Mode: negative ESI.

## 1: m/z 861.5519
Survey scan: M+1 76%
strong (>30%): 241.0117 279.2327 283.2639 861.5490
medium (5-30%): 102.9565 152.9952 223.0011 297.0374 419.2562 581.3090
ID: Fragment formulas: 283.2639 C18H35O2-, 279.2327 C18H31O2-. Head-group and chain ions give phosphatidylinositol: PI 18:0_18:2, C45H83O13P, [M-H]-. Observed at 11.3 min. CE 30.

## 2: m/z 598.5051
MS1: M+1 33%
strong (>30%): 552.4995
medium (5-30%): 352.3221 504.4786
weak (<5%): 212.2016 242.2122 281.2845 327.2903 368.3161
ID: Peaks explained: 552.4995 C34H66NO4-, 504.4786 C33H62NO2-, 352.3221 C22H42NO2-, 281.2845 C19H37O-. The ion is C35H68NO6-. Confidence 0.98. Observed at 11.3 min. CE 30.

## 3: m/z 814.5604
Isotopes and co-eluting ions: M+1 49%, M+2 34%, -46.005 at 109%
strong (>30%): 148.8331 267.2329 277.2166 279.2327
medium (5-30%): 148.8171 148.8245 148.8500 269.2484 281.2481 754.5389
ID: Assigned ions: 279.2327 C18H31O2-, 277.2166 C18H29O2-, 269.2484 C17H33O2-, 267.2329 C17H31O2-. Fragments are those of a phosphatidylcholine. Mass fits PC 35:3, C43H80NO8P, as [M+HCOO]-. Observed at 11.3 min. CE 30.

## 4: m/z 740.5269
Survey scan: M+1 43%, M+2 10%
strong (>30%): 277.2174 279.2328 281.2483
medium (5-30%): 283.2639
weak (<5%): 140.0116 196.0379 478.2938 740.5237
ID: Peaks explained: 283.2639 C18H35O2-, 281.2483 C18H33O2-, 279.2328 C18H31O2-, 277.2174 C18H29O2-, 140.0116 C2H7NO4P-. Lipid: PE 36:3 (C41H76NO8P, [M-H]-). Sum composition; the individual chains are not resolved. Observed at 11.3 min. CE 30.

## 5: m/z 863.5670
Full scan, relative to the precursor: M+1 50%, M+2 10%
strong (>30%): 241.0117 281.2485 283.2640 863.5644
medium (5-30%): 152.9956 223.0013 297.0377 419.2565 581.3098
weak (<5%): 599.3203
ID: Fragment formulas: 581.3098 C27H50O11P-, 419.2565 C21H40O6P-, 283.2640 C18H35O2-, 281.2485 C18H33O2-, 241.0117 C6H10O8P-, 152.9956 C3H6O5P-. Lipid: PI 18:0_18:1 (C45H85O13P, [M-H]-). Observed at 11.3 min. CE 30.

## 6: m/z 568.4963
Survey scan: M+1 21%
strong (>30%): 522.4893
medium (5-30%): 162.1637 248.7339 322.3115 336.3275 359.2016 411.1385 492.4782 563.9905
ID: Peaks explained: 522.4893 C33H64NO3-, 336.3275 C22H42NO-. The ion is C34H66NO5-. Class: Sphingolipids. Confidence 1.00. Observed at 11.3 min. CE 30.

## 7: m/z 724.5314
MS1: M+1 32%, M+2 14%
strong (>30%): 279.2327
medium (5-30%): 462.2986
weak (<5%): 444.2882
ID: Main product ions: 462.2986 C23H45NO6P-, 279.2327 C18H31O2-. C41H75NO7P-; most likely C41H76NO7P as [M-H]-. No structure assigned. Class: Glycerophospholipids. Confidence 1.00. Observed at 11.3 min. CE 30.

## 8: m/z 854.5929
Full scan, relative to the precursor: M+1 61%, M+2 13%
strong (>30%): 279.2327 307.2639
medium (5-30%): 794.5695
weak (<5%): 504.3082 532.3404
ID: Fragments: 794.5695 C45H81NO8P-, 532.3404 C27H51NO7P-, 307.2639 C20H35O2-, 279.2327 C18H31O2-. Lipid: PC 18:2_20:2 (C46H84NO8P, [M+HCOO]-). Observed at 11.3 min. CE 30.

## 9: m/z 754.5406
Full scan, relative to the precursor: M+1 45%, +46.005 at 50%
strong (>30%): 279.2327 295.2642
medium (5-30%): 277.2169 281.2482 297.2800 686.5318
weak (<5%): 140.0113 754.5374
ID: Fragment formulas: 297.2800 C19H37O2-, 295.2642 C19H35O2-, 281.2482 C18H33O2-, 279.2327 C18H31O2-, 277.2169 C18H29O2-. [M-H]- of PE 18:2_19:1, C42H78NO8P (rule-based lipid annotation). Co-elutes with scan 3, which gives this ion as a fragment: possibly formed in the source. Observed at 11.3 min. CE 30.

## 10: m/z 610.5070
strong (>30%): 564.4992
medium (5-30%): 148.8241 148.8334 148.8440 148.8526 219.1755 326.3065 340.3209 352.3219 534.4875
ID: Main product ions: 564.4992 C35H66NO4-, 534.4875 C34H64NO3-, 326.3065 C20H40NO2-. The ion is C36H68NO6-. Confidence 0.91. Observed at 11.3 min. CE 30.

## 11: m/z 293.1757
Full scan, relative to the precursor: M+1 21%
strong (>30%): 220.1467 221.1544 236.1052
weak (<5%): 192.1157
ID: The ion is best explained as C17H25O4-. Observed at 11.3 min. CE 30.

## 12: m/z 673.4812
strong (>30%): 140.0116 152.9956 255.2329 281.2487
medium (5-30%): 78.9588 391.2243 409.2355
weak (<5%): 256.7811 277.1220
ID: C37H70O8P-; most likely C37H71O8P as [M-H]-. No structure assigned. Confidence 0.99. Observed at 11.3 min. CE 30.

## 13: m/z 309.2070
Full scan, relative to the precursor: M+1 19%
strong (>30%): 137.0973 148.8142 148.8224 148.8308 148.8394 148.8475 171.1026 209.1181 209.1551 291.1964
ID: Fragments: 291.1964 C18H27O3-, 171.1026 C9H15O3-, 137.0973 C9H13O-. The ion is C18H29O4-. Confidence 1.00. Observed at 11.4 min. CE 30.

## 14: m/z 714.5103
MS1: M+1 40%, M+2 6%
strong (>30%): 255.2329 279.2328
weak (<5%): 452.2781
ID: Peaks explained: 279.2328 C18H31O2-, 255.2329 C16H31O2-. Level 3: PE 16:0_18:2 | C39H74NO8P | [M-H]-. Observed at 11.4 min. CE 30.

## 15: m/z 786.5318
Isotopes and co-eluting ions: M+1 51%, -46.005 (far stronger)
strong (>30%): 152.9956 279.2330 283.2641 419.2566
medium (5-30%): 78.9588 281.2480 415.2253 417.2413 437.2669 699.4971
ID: Main product ions: 283.2641 C18H35O2-, 279.2330 C18H31O2-. Fragments are those of a phosphatidylserine. Mass fits PS 36:2, C42H78NO10P, as [M-H]-. Observed at 11.4 min. CE 30.

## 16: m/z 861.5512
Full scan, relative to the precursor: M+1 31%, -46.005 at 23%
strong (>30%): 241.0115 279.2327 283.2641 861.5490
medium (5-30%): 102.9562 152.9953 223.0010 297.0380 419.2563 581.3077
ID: Fragment formulas: 283.2641 C18H35O2-, 279.2327 C18H31O2-. Head-group and chain ions give phosphatidylinositol: PI 18:0_18:2, C45H83O13P, [M-H]-. Observed at 11.4 min. CE 30.

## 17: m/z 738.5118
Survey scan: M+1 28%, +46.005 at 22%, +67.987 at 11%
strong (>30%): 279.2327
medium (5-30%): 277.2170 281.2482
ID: Fragment formulas: 281.2482 C18H33O2-, 279.2327 C18H31O2-, 277.2170 C18H29O2-. Level 3: PE 18:2_18:2 | C41H74NO8P | [M-H]-. Chain lengths come from the fragments; sn-positions and double-bond positions are open. Observed at 11.4 min. CE 30.

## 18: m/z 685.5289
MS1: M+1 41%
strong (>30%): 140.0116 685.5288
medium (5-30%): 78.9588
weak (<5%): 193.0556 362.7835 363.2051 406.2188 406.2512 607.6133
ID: Peaks explained: 363.2051 C16H32N2O5P-, 140.0116 C2H7NO4P-, 78.9588 O3P-. C38H74N2O6P-; most likely C38H75N2O6P as [M-H]-. No structure assigned. Confidence 0.95. Observed at 11.4 min. CE 30.

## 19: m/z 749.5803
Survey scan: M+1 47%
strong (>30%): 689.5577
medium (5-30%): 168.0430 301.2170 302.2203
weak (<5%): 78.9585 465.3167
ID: Fragment formulas: 689.5577 C38H78N2O6P-, 168.0430 C4H11NO4P-. Fragments are those of a sphingomyelin. Mass fits SM 34:0;O2, C39H81N2O6P, as [M+HCOO]-. Observed at 11.4 min. CE 30.

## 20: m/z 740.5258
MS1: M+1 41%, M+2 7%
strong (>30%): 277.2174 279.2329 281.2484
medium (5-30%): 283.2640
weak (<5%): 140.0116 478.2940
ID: Peaks explained: 281.2484 C18H33O2-, 279.2329 C18H31O2-. Fragments are those of a phosphatidylethanolamine. Mass fits PE 18:1_18:2, C41H76NO8P, as [M-H]-. Observed at 11.4 min. CE 30.

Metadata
Organism or sample type: Helicoverpa armigera
MS platform: Thermo Fusion Tribrid Orbitrap
Method: negative mode
Treatment: artificial diet (control)
Time: early response (0.5-6 h)
Material: whole larvae
Medium: artificial diet
This injection: sample source: Early
Project: Metabolic and Lipidomic Trade-offs in Helicoverpa armigera: Dynamics Under Plant Protease Inhibitor-Induced Stress
